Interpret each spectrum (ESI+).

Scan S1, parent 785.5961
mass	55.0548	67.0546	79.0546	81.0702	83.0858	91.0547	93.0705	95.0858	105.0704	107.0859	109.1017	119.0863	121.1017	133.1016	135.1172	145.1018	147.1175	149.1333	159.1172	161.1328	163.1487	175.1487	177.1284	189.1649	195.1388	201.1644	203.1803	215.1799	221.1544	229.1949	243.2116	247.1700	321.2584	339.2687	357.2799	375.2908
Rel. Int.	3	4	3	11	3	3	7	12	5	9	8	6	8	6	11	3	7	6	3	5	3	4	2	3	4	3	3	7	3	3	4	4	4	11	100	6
label	-	C5H7+	-	C6H9+	-	-	C7H9+	C7H11+	C8H9+	C8H11+	C8H13+	C9H11+	C9H13+	C10H13+	C10H15+	-	C11H15+	C11H17+	-	C12H17+	-	C13H19+	-	-	-	-	-	C16H23+	-	-	C18H27+	-	C24H33+	C24H35O+	C24H37O2+	C24H39O3+
Annotation: The ion is C48H81O8+. Likely class: Steroids and steroid derivatives. Confidence 1.00. Observed at 7.1 min.
Candidates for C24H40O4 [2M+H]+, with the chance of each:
  0.30 Deoxycholic acid, CC(CCC(=O)O)C1CCC2C3CCC4CC(O)CCC4(C)C3CC(O)C12C
  0.04 ChenoDeoxyCholic acid, CC(CCC(=O)O)C1CCC2C3C(O)CC4CC(O)CCC4(C)C3CCC12C
  0.66 not listed

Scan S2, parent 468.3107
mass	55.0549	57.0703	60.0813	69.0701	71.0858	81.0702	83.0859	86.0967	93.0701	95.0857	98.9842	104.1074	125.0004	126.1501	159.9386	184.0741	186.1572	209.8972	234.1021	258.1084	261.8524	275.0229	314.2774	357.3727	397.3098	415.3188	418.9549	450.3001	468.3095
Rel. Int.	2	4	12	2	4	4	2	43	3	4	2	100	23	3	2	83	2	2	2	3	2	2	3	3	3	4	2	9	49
label	-	C4H9+	C3H10N+	-	-	-	-	C5H12N+	-	-	-	C5H14NO+	C2H6O4P+	-	-	C5H15NO4P+	-	-	-	-	-	-	-	-	-	-	-	C22H45NO6P+	C22H47NO7P+ (precursor)
Annotation: Fragments are those of a lysophosphatidylcholine. Mass fits LPC 14:0, C22H46NO7P, as [M+H]+. Branching and the place of the chain on the backbone are not determined. Observed at 7.1 min.

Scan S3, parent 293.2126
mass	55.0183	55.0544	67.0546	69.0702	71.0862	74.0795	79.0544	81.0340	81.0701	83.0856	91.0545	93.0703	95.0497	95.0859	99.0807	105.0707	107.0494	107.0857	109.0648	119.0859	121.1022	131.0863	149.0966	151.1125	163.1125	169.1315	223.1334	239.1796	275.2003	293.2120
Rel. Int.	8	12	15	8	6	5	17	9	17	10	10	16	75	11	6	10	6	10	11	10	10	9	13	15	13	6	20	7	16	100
label	C3H3O+	C4H7+	C5H7+	C5H9+	C5H11+	-	C6H7+	C5H5O+	C6H9+	C6H11+	C7H7+	C7H9+	C6H7O+	C7H11+	C6H11O+	C8H9+	C7H7O+	C8H11+	C7H9O+	C9H11+	C9H13+	C10H11+	C10H13O+	C10H15O+	C11H15O+	-	C13H19O3+	C18H23+	C18H27O2+	C18H29O3+ (precursor)
Annotation: The ion is C18H29O3+. Confidence 1.00. Observed at 7.1 min.

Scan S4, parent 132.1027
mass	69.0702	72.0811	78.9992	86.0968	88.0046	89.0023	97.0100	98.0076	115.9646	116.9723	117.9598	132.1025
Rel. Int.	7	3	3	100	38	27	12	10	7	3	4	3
label	C5H9+	-	-	C5H12N+	-	-	-	-	-	-	-	C6H14NO2+ (precursor)
Annotation: Likely formula C6H13NO2 ([M+H]+, ion C6H14NO2+). Likely class: Carboxylic acids and derivatives. Confidence 1.00. Observed at 7.1 min.
Candidates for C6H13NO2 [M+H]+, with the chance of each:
  0.13 Leucine, CC(C)CC(N)C(=O)O
  0.06 Isoleucine, CCC(C)C(N)C(=O)O
  0.04 Norleucine, CCCCC(N)C(=O)O
  0.77 not listed

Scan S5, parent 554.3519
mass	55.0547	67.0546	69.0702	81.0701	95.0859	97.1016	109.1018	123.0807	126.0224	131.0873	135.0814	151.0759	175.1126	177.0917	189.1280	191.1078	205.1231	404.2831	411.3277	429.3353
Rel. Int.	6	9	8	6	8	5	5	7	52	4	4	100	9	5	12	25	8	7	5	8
label	C4H7+	C5H7+	C5H9+	C6H9+	C7H11+	C7H13+	C8H13+	C8H11O+	C2H8NO3S+	-	C9H11O+	C9H11O2+	C12H15O+	C11H13O2+	C13H17O+	C12H15O2+	C13H17O2+	-	C28H43O2+	-
Annotation: Likely formula C30H51NO6S ([M+H]+, ion C30H52NO6S+). Confidence 0.97. Observed at 7.1 min.
Candidates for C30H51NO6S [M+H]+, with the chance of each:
  0.20 Cc1c(O)cc2c(c1C)OC(C)(CCCC(C)CCCC(C)CCCC(C)C(=O)NCCS(=O)(=O)O)CC2 (in silico)
  0.80 not listed

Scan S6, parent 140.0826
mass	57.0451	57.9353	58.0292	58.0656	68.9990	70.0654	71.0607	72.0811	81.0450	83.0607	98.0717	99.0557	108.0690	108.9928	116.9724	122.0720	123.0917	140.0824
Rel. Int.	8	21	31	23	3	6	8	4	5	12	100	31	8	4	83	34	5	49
label	C2H5N2+	-	C2H4NO+	C3H8N+	-	C4H8N+	C3H7N2+	C4H10N+	C4H5N2+	C4H7N2+	C4H8N3+	C4H7N2O+	-	-	-	C6H8N3+	-	C6H10N3O+ (precursor)
Annotation: The ion is C6H10N3O+. Confidence 1.00. Observed at 7.2 min.

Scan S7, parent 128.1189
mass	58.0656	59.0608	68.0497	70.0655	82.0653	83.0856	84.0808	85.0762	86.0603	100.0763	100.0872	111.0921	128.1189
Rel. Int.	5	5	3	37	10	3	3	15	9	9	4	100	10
label	C3H8N+	C2H7N2+	-	C4H8N+	C5H8N+	-	-	C4H9N2+	-	-	C4H10N3+	C6H11N2+	C6H14N3+ (precursor)
Annotation: Likely formula C6H13N3 ([M+H]+, ion C6H14N3+). Confidence 0.91. Observed at 7.2 min.
Candidates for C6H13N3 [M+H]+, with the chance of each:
  0.23 2-(2-methyl-4,5-dihydroimidazol-1-yl)ethanamine, CC1=NCCN1CCN
  0.06 (2-methyl-1,4,5,6-tetrahydropyrimidin-6-yl)methanamine, CC1=NCCC(CN)N1
  0.04 2,6-dimethyl-1,4,5,6-tetrahydropyrimidin-4-amine, CC1=NC(N)CC(C)N1
  0.67 not listed

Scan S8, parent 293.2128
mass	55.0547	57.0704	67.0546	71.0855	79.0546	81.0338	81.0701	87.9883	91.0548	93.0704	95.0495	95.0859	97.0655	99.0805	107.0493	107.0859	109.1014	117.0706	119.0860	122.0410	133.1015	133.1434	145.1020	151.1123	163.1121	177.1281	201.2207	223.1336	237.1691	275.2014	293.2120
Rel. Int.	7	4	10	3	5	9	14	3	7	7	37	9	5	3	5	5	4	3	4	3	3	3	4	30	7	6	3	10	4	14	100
label	C4H7+	C4H9+	C5H7+	C5H11+	C6H7+	C5H5O+	C6H9+	-	C7H7+	C7H9+	C6H7O+	C7H11+	C6H9O+	C6H11O+	C7H7O+	C8H11+	C8H13+	C9H9+	C9H11+	-	C10H13+	-	C11H13+	C10H15O+	C11H15O+	C12H17O+	-	-	-	C18H27O2+	C18H29O3+ (precursor)
Annotation: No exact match. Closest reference: FA 18:3;O ([M+H]+ 295.2268), shifted by -2.0157 (-H2). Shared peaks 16, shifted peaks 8. Formula C18H28O3, [M+H]+. Treat the relationship as a lead only. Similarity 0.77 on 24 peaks. Observed at 7.2 min.

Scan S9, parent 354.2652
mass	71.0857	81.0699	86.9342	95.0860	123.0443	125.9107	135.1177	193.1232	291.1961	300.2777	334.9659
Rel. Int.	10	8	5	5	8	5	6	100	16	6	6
label	C5H11+	C6H9+	-	C7H11+	C7H7O2+	-	C10H15+	C12H17O2+	C18H27O3+	-	-
Annotation: The ion is C20H36NO4+. Confidence 0.99. Observed at 7.3 min.

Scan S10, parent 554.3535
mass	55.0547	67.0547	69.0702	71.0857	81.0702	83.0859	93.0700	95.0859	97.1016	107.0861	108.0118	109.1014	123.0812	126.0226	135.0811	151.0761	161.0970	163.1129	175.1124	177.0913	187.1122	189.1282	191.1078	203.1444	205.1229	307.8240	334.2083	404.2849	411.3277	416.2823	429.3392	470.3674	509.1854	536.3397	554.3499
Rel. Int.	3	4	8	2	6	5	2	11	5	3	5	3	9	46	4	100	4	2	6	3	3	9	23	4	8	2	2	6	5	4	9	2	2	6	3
label	-	-	C5H9+	-	C6H9+	C6H11+	-	C7H11+	C7H13+	-	C2H6NO2S+	-	C8H11O+	C2H8NO3S+	C9H11O+	C9H11O2+	C11H13O+	-	C12H15O+	-	-	C13H17O+	C12H15O2+	-	C13H17O2+	-	-	C21H42NO4S+	C28H43O2+	C25H38NO4+	-	-	-	-	C30H52NO6S+ (precursor)
Annotation: Likely formula C30H51NO6S ([M+H]+, ion C30H52NO6S+). Likely class: Prenol lipids. Confidence 0.97. Observed at 7.3 min.
Candidates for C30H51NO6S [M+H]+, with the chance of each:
  0.20 Cc1c(O)cc2c(c1C)OC(C)(CCCC(C)CCCC(C)CCCC(C)C(=O)NCCS(=O)(=O)O)CC2 (in silico)
  0.80 not listed

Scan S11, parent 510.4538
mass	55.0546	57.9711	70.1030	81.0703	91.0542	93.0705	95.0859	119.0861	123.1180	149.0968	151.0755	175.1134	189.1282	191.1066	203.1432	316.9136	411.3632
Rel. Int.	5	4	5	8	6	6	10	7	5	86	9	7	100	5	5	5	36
label	C4H7+	-	-	C6H9+	C7H7+	C7H9+	C7H11+	C9H11+	C9H15+	C10H13O+	C9H11O2+	C12H15O+	C13H17O+	C12H15O2+	C14H19O+	-	C29H47O+
Annotation: Formula only (level 4): ion C31H60NO4+; adduct uncertain. Observed at 7.3 min.

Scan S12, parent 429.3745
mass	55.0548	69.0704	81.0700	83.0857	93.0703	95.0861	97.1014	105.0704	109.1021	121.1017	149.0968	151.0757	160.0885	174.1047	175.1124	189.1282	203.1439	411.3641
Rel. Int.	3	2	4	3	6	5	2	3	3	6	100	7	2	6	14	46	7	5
label	-	-	-	-	C7H9+	C7H11+	-	-	-	C9H13+	C10H13O+	C9H11O2+	-	-	C12H15O+	C13H17O+	C14H19O+	C29H47O+
Annotation: The ion is C29H49O2+. Likely class: Prenol lipids. Confidence 1.00. Observed at 7.3 min.

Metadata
Species: Mus musculus
Mass spectrometer: Q Exactive
Study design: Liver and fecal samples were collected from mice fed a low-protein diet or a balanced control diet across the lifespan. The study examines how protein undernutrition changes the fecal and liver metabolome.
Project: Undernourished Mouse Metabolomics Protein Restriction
